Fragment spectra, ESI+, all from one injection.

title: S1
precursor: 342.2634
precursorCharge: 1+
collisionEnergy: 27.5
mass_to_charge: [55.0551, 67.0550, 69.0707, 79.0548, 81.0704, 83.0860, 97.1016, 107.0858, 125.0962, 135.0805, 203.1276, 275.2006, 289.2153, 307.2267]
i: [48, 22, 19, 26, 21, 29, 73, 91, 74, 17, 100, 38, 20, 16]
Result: C19H36NO4+; most likely C19H32O4 as [M+NH4]+. No structure assigned. Estimated probability 0.95.
Peak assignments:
55.0551: C4H7+
67.0550: C5H7+
69.0707: C5H9+
79.0548: C6H7+
81.0704: C6H9+
83.0860: C6H11+
97.1016: C7H13+
107.0858: C8H11+
125.0962: C8H13O+
135.0805: C9H11O+
203.1276: C10H19O4+ (C9H17N lost)
275.2006: C18H27O2+ (CH9NO2 lost)
307.2267: C19H31O3+ (H2O + NH3 lost)

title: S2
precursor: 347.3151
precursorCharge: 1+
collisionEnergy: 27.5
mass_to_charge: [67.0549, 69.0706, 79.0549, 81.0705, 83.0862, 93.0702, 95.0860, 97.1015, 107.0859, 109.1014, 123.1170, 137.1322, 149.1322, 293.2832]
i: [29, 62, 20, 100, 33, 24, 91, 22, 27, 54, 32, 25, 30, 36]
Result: C20H43O4+; most likely C20H42O4 as [M+H]+. No structure assigned. Estimated probability 0.90.
Peak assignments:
67.0549: C5H7+
69.0706: C5H9+
79.0549: C6H7+
81.0705: C6H9+
83.0862: C6H11+
93.0702: C7H9+
95.0860: C7H11+
97.1015: C7H13+
107.0859: C8H11+
109.1014: C8H13+
123.1170: C9H15+
137.1322: C10H17+
149.1322: C11H17+ (C9H26O4 lost)
293.2832: C20H37O+ (3 H2O lost)

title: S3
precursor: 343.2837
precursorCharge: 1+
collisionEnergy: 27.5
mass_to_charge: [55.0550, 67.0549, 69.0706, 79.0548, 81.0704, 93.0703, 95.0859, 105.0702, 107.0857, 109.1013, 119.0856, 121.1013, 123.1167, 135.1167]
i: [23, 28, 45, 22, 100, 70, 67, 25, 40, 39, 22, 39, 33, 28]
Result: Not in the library, but it fragments like FA 18:1;O2 offset by +28.0313 = +C2H4. Ion C20H39O4+, neutral C20H38O4. Reads as C2H4 more (chain two carbons longer, or two methyls). The formula is firmer than the structure.
Peak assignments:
55.0550: C4H7+
67.0549: C5H7+
69.0706: C5H9+
79.0548: C6H7+
81.0704: C6H9+
93.0703: C7H9+
95.0859: C7H11+
105.0702: C8H9+
107.0857: C8H11+
109.1013: C8H13+
119.0856: C9H11+
121.1013: C9H13+
123.1167: C9H15+
135.1167: C10H15+

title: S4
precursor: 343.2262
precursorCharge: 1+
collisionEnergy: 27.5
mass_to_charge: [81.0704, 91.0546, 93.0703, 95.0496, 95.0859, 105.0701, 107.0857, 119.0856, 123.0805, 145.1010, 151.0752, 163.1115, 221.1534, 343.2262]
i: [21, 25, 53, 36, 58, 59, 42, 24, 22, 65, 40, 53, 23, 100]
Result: Ion formula C22H31O3+; adduct and structure open. Estimated probability 1.00.
Peak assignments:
81.0704: C6H9+
91.0546: C7H7+
93.0703: C7H9+
95.0496: C6H7O+
95.0859: C7H11+
105.0701: C8H9+
107.0857: C8H11+
119.0856: C9H11+
123.0805: C8H11O+
145.1010: C11H13+ (C11H18O3 lost)
151.0752: C9H11O2+ (C13H20O lost)
163.1115: C11H15O+ (C11H16O2 lost)
221.1534: C14H21O2+ (C8H10O lost)
343.2262: precursor

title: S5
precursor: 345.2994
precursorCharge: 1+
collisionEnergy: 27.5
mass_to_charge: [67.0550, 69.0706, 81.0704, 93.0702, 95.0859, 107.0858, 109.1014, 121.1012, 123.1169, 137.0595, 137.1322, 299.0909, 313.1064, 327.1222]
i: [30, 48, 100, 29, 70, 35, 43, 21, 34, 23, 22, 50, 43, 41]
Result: Ion formula C20H41O4+; adduct and structure open. Estimated probability 0.92.
Peak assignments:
67.0550: C5H7+
69.0706: C5H9+
81.0704: C6H9+
93.0702: C7H9+
95.0859: C7H11+
107.0858: C8H11+
109.1014: C8H13+
121.1012: C9H13+
123.1169: C9H15+
137.1322: C10H17+

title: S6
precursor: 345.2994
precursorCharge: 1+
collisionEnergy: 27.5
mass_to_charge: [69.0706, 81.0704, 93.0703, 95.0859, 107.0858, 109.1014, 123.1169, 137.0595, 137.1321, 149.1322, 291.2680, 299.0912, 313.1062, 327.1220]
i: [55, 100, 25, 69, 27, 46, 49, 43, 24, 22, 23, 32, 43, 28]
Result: Ion formula C20H41O4+; adduct and structure open. Estimated probability 0.92.
Peak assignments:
69.0706: C5H9+
81.0704: C6H9+
93.0703: C7H9+
95.0859: C7H11+
107.0858: C8H11+
109.1014: C8H13+
123.1169: C9H15+
137.1321: C10H17+
149.1322: C11H17+ (C9H24O4 lost)
291.2680: C20H35O+ (3 H2O lost)

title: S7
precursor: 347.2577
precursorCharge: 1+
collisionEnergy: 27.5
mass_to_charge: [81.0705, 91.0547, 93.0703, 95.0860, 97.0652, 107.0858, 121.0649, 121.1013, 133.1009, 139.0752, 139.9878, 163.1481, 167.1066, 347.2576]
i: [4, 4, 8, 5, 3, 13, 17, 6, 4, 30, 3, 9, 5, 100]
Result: Ion formula C22H35O3+; adduct and structure open. Estimated probability 0.98.
Peak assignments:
81.0705: C6H9+
91.0547: C7H7+
93.0703: C7H9+
95.0860: C7H11+
97.0652: C6H9O+
107.0858: C8H11+
121.0649: C8H9O+
121.1013: C9H13+
133.1009: C10H13+
139.0752: C8H11O2+
163.1481: C12H19+ (C10H16O3 lost)
167.1066: C10H15O2+ (C12H20O lost)
347.2576: precursor

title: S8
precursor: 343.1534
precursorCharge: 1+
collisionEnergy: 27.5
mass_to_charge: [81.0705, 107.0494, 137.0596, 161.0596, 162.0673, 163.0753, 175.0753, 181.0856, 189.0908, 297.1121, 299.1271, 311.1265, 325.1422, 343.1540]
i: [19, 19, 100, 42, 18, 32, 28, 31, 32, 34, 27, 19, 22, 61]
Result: Ion formula C20H23O5+; adduct and structure open. Estimated probability 1.00.
Peak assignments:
81.0705: C6H9+
107.0494: C7H7O+
137.0596: C8H9O2+
161.0596: C10H9O2+ (C10H14O3 lost)
162.0673: C10H10O2+•
163.0753: C10H11O2+ (C10H12O3 lost)
175.0753: C11H11O2+ (C9H12O3 lost)
181.0856: C10H13O3+ (C10H10O2 lost)
189.0908: C12H13O2+ (C8H10O3 lost)
297.1121: C18H17O4+ (C2H6O lost)
299.1271: C18H19O4+ (C2H4O lost)
343.1540: precursor

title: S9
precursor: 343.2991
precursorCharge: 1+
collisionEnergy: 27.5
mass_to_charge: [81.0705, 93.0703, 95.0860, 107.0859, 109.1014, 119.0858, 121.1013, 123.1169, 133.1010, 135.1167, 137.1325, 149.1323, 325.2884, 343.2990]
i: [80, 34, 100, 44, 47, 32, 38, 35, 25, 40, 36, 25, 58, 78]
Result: Ion formula C24H39O+; adduct and structure open. Likely class: Steroids and steroid derivatives. Estimated probability 1.00.
Peak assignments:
81.0705: C6H9+
93.0703: C7H9+
95.0860: C7H11+
107.0859: C8H11+
109.1014: C8H13+
119.0858: C9H11+
121.1013: C9H13+
123.1169: C9H15+
133.1010: C10H13+
135.1167: C10H15+
137.1325: C10H17+
149.1323: C11H17+ (C13H22O lost)
325.2884: C24H37+ (H2O lost)
343.2990: precursor

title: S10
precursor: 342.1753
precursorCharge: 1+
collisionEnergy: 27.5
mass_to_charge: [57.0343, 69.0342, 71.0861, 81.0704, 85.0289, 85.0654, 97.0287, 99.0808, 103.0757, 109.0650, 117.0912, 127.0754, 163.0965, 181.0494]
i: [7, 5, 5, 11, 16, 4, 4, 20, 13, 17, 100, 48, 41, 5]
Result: C13H28NO9+; most likely C13H24O9 as [M+NH4]+. No structure assigned. Estimated probability 0.95.
Peak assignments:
57.0343: C3H5O+
69.0342: C4H5O+
71.0861: C5H11+
81.0704: C6H9+
85.0289: C4H5O2+
85.0654: C5H9O+
97.0287: C5H5O2+
99.0808: C6H11O+
103.0757: C5H11O2+
109.0650: C7H9O+
117.0912: C6H13O2+
127.0754: C7H11O2+
163.0965: C7H15O4+ (C6H13NO5 lost)
181.0494: C9H9O4+ (C4H19NO5 lost)

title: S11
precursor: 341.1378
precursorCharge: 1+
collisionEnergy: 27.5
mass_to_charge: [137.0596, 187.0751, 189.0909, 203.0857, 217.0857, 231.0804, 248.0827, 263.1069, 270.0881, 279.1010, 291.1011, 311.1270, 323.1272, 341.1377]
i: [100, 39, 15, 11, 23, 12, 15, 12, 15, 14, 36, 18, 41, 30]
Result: Ion formula C20H21O5+; adduct and structure open. Estimated probability 1.00.
Peak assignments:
137.0596: C8H9O2+
187.0751: C12H11O2+ (C8H10O3 lost)
189.0909: C12H13O2+ (C8H8O3 lost)
203.0857: C16H11+ (C4H10O5 lost)
217.0857: C13H13O3+ (C7H8O2 lost)
231.0804: C17H11O+ (C3H10O4 lost)
248.0827: C17H12O2+•
263.1069: C18H15O2+ (C2H6O3 lost)
270.0881: C16H14O4+•
279.1010: C18H15O3+ (C2H6O2 lost)
291.1011: C19H15O3+ (CH6O2 lost)
323.1272: C20H19O4+ (H2O lost)
341.1377: precursor

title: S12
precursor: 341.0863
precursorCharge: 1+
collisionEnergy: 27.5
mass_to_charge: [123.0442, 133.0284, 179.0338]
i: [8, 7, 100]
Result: Putatively Esculin (C15H16O9, [M+H]+): O=c1ccc2cc(OC3OC(CO)C(O)C(O)C3O)c(O)cc2o1 Could also be Cichoriin (O=c1ccc2cc(O)c(OC3OC(CO)C(O)C(O)C3O)cc2o1).
Peak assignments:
123.0442: C7H7O2+
133.0284: C8H5O2+
179.0338: C9H7O4+ (C6H10O5 lost)

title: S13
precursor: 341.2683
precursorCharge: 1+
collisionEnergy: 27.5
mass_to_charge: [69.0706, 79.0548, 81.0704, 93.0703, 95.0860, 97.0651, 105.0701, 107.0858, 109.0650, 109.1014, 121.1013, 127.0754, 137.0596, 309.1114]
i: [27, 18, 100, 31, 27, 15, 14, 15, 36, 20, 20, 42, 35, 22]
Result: C20H37O4+; most likely C20H36O4 as [M+H]+. No structure assigned. Estimated probability 0.74.
Peak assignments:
69.0706: C5H9+
79.0548: C6H7+
81.0704: C6H9+
93.0703: C7H9+
95.0860: C7H11+
97.0651: C6H9O+
105.0701: C8H9+
107.0858: C8H11+
109.0650: C7H9O+
109.1014: C8H13+
121.1013: C9H13+
127.0754: C7H11O2+
137.0596: C8H9O2+

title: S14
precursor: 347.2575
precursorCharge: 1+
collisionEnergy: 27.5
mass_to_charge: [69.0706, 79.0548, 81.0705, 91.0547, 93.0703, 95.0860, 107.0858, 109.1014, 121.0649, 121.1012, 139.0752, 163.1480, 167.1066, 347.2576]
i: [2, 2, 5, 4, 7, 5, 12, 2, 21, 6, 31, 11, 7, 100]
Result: Ion formula C22H35O3+; adduct and structure open. Estimated probability 0.98.
Peak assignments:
69.0706: C5H9+
79.0548: C6H7+
81.0705: C6H9+
91.0547: C7H7+
93.0703: C7H9+
95.0860: C7H11+
107.0858: C8H11+
109.1014: C8H13+
121.0649: C8H9O+
121.1012: C9H13+
139.0752: C8H11O2+
163.1480: C12H19+ (C10H16O3 lost)
167.1066: C10H15O2+ (C12H20O lost)
347.2576: precursor

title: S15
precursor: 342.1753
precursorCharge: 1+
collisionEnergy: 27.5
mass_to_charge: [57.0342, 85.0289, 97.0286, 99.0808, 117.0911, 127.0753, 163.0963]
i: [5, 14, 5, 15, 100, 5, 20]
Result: C13H28NO9+; most likely C13H24O9 as [M+NH4]+. No structure assigned. Estimated probability 0.98.
Peak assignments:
57.0342: C3H5O+
85.0289: C4H5O2+
97.0286: C5H5O2+
99.0808: C6H11O+
117.0911: C6H13O2+
127.0753: C7H11O2+
163.0963: C7H15O4+ (C6H13NO5 lost)

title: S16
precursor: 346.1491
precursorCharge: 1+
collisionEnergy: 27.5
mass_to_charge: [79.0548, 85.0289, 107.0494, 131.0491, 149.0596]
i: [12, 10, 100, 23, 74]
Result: C15H24NO8+; most likely C15H20O8 as [M+NH4]+. No structure assigned. Estimated probability 1.00.
Peak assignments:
79.0548: C6H7+
85.0289: C4H5O2+
107.0494: C7H7O+
131.0491: C9H7O+
149.0596: C9H9O2+ (C6H15NO6 lost)

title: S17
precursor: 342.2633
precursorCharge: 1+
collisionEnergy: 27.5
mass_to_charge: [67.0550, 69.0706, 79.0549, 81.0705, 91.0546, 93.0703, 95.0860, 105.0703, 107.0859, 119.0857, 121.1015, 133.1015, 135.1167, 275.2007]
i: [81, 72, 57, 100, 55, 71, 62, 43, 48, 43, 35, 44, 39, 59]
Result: C19H36NO4+; most likely C19H32O4 as [M+NH4]+. No structure assigned. Estimated probability 0.98.
Peak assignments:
67.0550: C5H7+
69.0706: C5H9+
79.0549: C6H7+
81.0705: C6H9+
91.0546: C7H7+
93.0703: C7H9+
95.0860: C7H11+
105.0703: C8H9+
107.0859: C8H11+
119.0857: C9H11+
121.1015: C9H13+
133.1015: C10H13+
135.1167: C10H15+
275.2007: C18H27O2+ (CH9NO2 lost)

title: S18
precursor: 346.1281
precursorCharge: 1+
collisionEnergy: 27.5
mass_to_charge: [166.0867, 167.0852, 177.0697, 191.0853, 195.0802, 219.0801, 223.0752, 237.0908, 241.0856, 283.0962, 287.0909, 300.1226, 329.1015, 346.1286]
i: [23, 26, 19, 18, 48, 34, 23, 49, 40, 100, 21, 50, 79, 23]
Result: Ion formula C18H20NO6+; adduct and structure open. Estimated probability 1.00.
Peak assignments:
166.0867: C9H12NO2+ (C9H8O4 lost)
167.0852: C13H11+ (C5H9NO6 lost)
177.0697: C14H9+ (C4H11NO6 lost)
191.0853: C15H11+ (C3H9NO6 lost)
195.0802: C14H11O+ (C4H9NO5 lost)
219.0801: C16H11O+ (C2H9NO5 lost)
223.0752: C15H11O2+ (C3H9NO4 lost)
237.0908: C16H13O2+ (C2H7NO4 lost)
241.0856: C15H13O3+ (C3H7NO3 lost)
283.0962: C17H15O4+ (CH5NO2 lost)
287.0909: C16H15O5+ (C2H5NO lost)
300.1226: C17H18NO4+ (CH2O2 lost)
329.1015: C18H17O6+ (NH3 lost)
346.1286: precursor

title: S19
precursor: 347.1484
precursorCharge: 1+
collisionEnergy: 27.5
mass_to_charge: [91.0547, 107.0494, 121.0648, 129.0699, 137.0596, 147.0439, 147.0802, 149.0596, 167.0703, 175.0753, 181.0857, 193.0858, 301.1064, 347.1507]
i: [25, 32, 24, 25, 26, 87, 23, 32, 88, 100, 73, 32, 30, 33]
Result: Ion formula C19H23O6+; adduct and structure open. Estimated probability 1.00.
Peak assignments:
91.0547: C7H7+
107.0494: C7H7O+
121.0648: C8H9O+
129.0699: C10H9+
137.0596: C8H9O2+
147.0439: C9H7O2+
147.0802: C10H11O+
149.0596: C9H9O2+ (C10H14O4 lost)
167.0703: C9H11O3+ (C10H12O3 lost)
175.0753: C11H11O2+ (C8H12O4 lost)
181.0857: C10H13O3+ (C9H10O3 lost)
193.0858: C11H13O3+ (C8H10O3 lost)
301.1064: C17H17O5+ (C2H6O lost)
347.1507: precursor

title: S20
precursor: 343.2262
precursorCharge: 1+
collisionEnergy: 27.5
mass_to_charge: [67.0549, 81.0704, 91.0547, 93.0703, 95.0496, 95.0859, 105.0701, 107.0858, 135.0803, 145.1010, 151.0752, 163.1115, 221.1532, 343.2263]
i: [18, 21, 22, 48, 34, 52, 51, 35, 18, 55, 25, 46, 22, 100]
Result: Ion formula C22H31O3+; adduct and structure open. Estimated probability 1.00.
Peak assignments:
67.0549: C5H7+
81.0704: C6H9+
91.0547: C7H7+
93.0703: C7H9+
95.0496: C6H7O+
95.0859: C7H11+
105.0701: C8H9+
107.0858: C8H11+
135.0803: C9H11O+
145.1010: C11H13+ (C11H18O3 lost)
151.0752: C9H11O2+ (C13H20O lost)
163.1115: C11H15O+ (C11H16O2 lost)
221.1532: C14H21O2+ (C8H10O lost)
343.2263: precursor

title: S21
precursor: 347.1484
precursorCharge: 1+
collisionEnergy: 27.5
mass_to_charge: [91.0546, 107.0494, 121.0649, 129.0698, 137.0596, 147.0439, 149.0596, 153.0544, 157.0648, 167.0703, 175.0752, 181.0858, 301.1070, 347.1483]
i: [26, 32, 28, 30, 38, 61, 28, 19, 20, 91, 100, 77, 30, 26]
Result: Ion formula C19H23O6+; adduct and structure open. Estimated probability 1.00.
Peak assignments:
91.0546: C7H7+
107.0494: C7H7O+
121.0649: C8H9O+
129.0698: C10H9+
137.0596: C8H9O2+
147.0439: C9H7O2+
149.0596: C9H9O2+ (C10H14O4 lost)
153.0544: C8H9O3+ (C11H14O3 lost)
157.0648: C11H9O+ (C8H14O5 lost)
167.0703: C9H11O3+ (C10H12O3 lost)
175.0752: C11H11O2+ (C8H12O4 lost)
181.0858: C10H13O3+ (C9H10O3 lost)
301.1070: C17H17O5+ (C2H6O lost)
347.1483: precursor

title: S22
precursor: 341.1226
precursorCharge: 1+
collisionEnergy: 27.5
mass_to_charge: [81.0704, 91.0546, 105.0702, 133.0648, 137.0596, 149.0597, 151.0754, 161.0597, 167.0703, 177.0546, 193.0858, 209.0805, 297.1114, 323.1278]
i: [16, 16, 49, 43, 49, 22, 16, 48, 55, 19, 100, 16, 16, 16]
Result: Best ion formula, uncertain: C16H21O8+. Estimated probability 0.87.
Peak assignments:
81.0704: C6H9+
91.0546: C7H7+
105.0702: C8H9+
133.0648: C9H9O+
137.0596: C8H9O2+
149.0597: C9H9O2+ (C7H12O6 lost)
151.0754: C9H11O2+ (C7H10O6 lost)
161.0597: C10H9O2+ (C6H12O6 lost)
167.0703: C9H11O3+ (C7H10O5 lost)
177.0546: C10H9O3+ (C6H12O5 lost)
193.0858: C11H13O3+ (C5H8O5 lost)
209.0805: C11H13O4+ (C5H8O4 lost)

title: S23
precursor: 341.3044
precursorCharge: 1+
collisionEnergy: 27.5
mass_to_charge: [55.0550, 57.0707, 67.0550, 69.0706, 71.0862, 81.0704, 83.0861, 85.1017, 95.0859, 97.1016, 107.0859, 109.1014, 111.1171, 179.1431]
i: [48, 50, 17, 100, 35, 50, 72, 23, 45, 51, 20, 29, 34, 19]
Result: Ion formula C21H41O3+; adduct and structure open. Estimated probability 1.00.
Peak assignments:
55.0550: C4H7+
57.0707: C4H9+
67.0550: C5H7+
69.0706: C5H9+
71.0862: C5H11+
81.0704: C6H9+
83.0861: C6H11+
85.1017: C6H13+
95.0859: C7H11+
97.1016: C7H13+
107.0859: C8H11+
109.1014: C8H13+
111.1171: C8H15+
179.1431: C12H19O+ (C9H22O2 lost)

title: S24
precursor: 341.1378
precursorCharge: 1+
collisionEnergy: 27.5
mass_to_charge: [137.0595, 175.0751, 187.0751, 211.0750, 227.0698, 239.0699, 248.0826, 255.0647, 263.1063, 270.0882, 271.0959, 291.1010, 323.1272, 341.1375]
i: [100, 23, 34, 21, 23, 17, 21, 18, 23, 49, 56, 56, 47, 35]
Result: Ion formula C20H21O5+; adduct and structure open. Likely class: Furanoid lignans. Estimated probability 1.00.
Peak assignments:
137.0595: C8H9O2+
175.0751: C11H11O2+ (C9H10O3 lost)
187.0751: C12H11O2+ (C8H10O3 lost)
211.0750: C14H11O2+ (C6H10O3 lost)
227.0698: C14H11O3+ (C6H10O2 lost)
239.0699: C15H11O3+ (C5H10O2 lost)
248.0826: C17H12O2+•
255.0647: C15H11O4+ (C5H10O lost)
263.1063: C18H15O2+ (C2H6O3 lost)
270.0882: C16H14O4+•
271.0959: C16H15O4+ (C4H6O lost)
291.1010: C19H15O3+ (CH6O2 lost)
323.1272: C20H19O4+ (H2O lost)
341.1375: precursor

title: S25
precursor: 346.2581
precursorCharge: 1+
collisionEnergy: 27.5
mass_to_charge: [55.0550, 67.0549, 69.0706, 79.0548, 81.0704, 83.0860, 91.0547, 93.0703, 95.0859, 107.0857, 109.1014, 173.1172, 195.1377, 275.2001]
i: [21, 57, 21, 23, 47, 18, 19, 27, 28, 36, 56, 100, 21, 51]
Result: C18H36NO5+; most likely C18H32O5 as [M+NH4]+. No structure assigned. Estimated probability 0.96.
Peak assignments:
55.0550: C4H7+
67.0549: C5H7+
69.0706: C5H9+
79.0548: C6H7+
81.0704: C6H9+
83.0860: C6H11+
91.0547: C7H7+
93.0703: C7H9+
95.0859: C7H11+
107.0857: C8H11+
109.1014: C8H13+
173.1172: C9H17O3+ (C9H19NO2 lost)
275.2001: C18H27O2+ (H9NO3 lost)

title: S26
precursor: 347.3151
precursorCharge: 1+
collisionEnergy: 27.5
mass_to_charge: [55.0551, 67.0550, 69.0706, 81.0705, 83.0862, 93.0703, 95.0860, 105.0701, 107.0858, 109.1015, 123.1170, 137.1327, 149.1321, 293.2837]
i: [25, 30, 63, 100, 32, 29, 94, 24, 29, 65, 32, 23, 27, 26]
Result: C20H43O4+; most likely C20H42O4 as [M+H]+. No structure assigned. Estimated probability 0.91.
Peak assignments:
55.0551: C4H7+
67.0550: C5H7+
69.0706: C5H9+
81.0705: C6H9+
83.0862: C6H11+
93.0703: C7H9+
95.0860: C7H11+
105.0701: C8H9+
107.0858: C8H11+
109.1015: C8H13+
123.1170: C9H15+
137.1327: C10H17+
149.1321: C11H17+ (C9H26O4 lost)
293.2837: C20H37O+ (3 H2O lost)

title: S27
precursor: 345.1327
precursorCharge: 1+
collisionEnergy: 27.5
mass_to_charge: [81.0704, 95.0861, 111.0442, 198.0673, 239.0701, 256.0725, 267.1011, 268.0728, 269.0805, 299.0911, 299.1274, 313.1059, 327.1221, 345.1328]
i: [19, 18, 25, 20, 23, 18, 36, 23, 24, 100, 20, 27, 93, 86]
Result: C19H21O6+; most likely C19H20O6 as [M+H]+. No structure assigned. Estimated probability 0.98.
Peak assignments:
81.0704: C6H9+
95.0861: C7H11+
111.0442: C6H7O2+
198.0673: C13H10O2+•
239.0701: C15H11O3+ (C4H10O3 lost)
256.0725: C15H12O4+•
267.1011: C17H15O3+ (C2H6O3 lost)
268.0728: C16H12O4+•
269.0805: C16H13O4+ (C3H8O2 lost)
299.0911: C17H15O5+ (C2H6O lost)
299.1274: C18H19O4+ (CH2O2 lost)
327.1221: C19H19O5+ (H2O lost)
345.1328: precursor

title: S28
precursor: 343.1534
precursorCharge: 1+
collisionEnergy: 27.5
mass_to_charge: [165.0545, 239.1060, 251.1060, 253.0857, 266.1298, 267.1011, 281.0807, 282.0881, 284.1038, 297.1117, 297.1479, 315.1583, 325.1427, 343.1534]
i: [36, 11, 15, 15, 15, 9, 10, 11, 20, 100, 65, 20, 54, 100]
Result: Ion formula C20H23O5+; adduct and structure open. Likely class: 2-arylbenzofuran flavonoids. Estimated probability 1.00.
Peak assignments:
165.0545: C9H9O3+ (C11H14O2 lost)
239.1060: C16H15O2+ (C4H8O3 lost)
251.1060: C17H15O2+ (C3H8O3 lost)
253.0857: C16H13O3+ (C4H10O2 lost)
266.1298: C18H18O2+•
267.1011: C17H15O3+ (C3H8O2 lost)
281.0807: C17H13O4+ (C3H10O lost)
282.0881: C17H14O4+•
284.1038: C17H16O4+•
297.1117: C18H17O4+ (C2H6O lost)
297.1479: C19H21O3+ (CH2O2 lost)
315.1583: C19H23O4+ (CO lost)
325.1427: C20H21O4+ (H2O lost)
343.1534: precursor

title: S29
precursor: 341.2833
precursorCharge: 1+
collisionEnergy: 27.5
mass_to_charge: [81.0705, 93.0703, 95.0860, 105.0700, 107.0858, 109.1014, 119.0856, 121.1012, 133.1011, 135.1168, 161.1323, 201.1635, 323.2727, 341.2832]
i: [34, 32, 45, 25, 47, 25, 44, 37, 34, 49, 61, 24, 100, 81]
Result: Ion formula C24H37O+; adduct and structure open. Estimated probability 0.99.
Peak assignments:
81.0705: C6H9+
93.0703: C7H9+
95.0860: C7H11+
105.0700: C8H9+
107.0858: C8H11+
109.1014: C8H13+
119.0856: C9H11+
121.1012: C9H13+
133.1011: C10H13+
135.1168: C10H15+
161.1323: C12H17+ (C12H20O lost)
201.1635: C15H21+ (C9H16O lost)
323.2727: C24H35+ (H2O lost)
341.2832: precursor

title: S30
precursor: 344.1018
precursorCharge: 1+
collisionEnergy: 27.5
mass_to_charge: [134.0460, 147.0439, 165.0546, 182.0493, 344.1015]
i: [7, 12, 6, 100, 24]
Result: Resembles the [M+H]+ spectrum of a known compound (CSc1nc(N)c2ncn(C3OC(CO)C(O)C3O)c2n1, m/z 314.0918); the precursor differs by +CH2O. Likely C12H17N5O5S, observed as [M+H]+. Treat the relationship as a lead only.
Peak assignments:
134.0460: C5H4N5+
165.0546: C9H9O3+ (C3H9N5O2S lost)
182.0493: C6H8N5S+ (C6H10O5 lost)
344.1015: precursor

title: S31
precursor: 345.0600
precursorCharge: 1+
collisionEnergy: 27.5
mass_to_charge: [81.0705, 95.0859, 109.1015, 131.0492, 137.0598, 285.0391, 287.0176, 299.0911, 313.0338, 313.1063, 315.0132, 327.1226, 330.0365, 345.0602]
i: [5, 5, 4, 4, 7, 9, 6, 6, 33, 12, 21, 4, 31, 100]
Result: Ion formula C17H13O8+; adduct and structure open. Estimated probability 1.00.
Peak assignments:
131.0492: C9H7O+
285.0391: C15H9O6+ (C2H4O2 lost)
313.0338: C16H9O7+ (CH4O lost)
330.0365: C16H10O8+•
345.0602: precursor

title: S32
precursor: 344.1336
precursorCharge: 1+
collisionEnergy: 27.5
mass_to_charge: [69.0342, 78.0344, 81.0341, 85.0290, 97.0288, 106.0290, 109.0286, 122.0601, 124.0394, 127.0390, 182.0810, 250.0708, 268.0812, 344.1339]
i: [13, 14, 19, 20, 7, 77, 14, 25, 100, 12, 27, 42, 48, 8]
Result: Ion formula C15H22NO8+; adduct and structure open. Estimated probability 0.99.
Peak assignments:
69.0342: C4H5O+
78.0344: C5H4N+
81.0341: C5H5O+
85.0290: C4H5O2+
97.0288: C5H5O2+
106.0290: C6H4NO+
109.0286: C6H5O2+
122.0601: C7H8NO+
124.0394: C6H6NO2+
127.0390: C6H7O3+
182.0810: C9H12NO3+ (C6H10O5 lost)
250.0708: C12H12NO5+ (C3H10O3 lost)
268.0812: C12H14NO6+ (C3H8O2 lost)
344.1339: precursor

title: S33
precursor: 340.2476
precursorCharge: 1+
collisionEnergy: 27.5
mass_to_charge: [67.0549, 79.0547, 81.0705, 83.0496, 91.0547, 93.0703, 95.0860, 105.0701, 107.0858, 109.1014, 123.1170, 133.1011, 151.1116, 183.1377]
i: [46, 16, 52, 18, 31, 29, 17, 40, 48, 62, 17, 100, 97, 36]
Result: C19H34NO4+; most likely C19H30O4 as [M+NH4]+. No structure assigned. Estimated probability 0.97.
Peak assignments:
67.0549: C5H7+
79.0547: C6H7+
81.0705: C6H9+
83.0496: C5H7O+
91.0547: C7H7+
93.0703: C7H9+
95.0860: C7H11+
105.0701: C8H9+
107.0858: C8H11+
109.1014: C8H13+
123.1170: C9H15+
133.1011: C10H13+
151.1116: C10H15O+ (C9H19NO3 lost)
183.1377: C11H19O2+ (C8H15NO2 lost)

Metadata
Organism listed for the study: Quercus aliena var. acutiserrata
Mass spectrometer: Q Exactive
Title: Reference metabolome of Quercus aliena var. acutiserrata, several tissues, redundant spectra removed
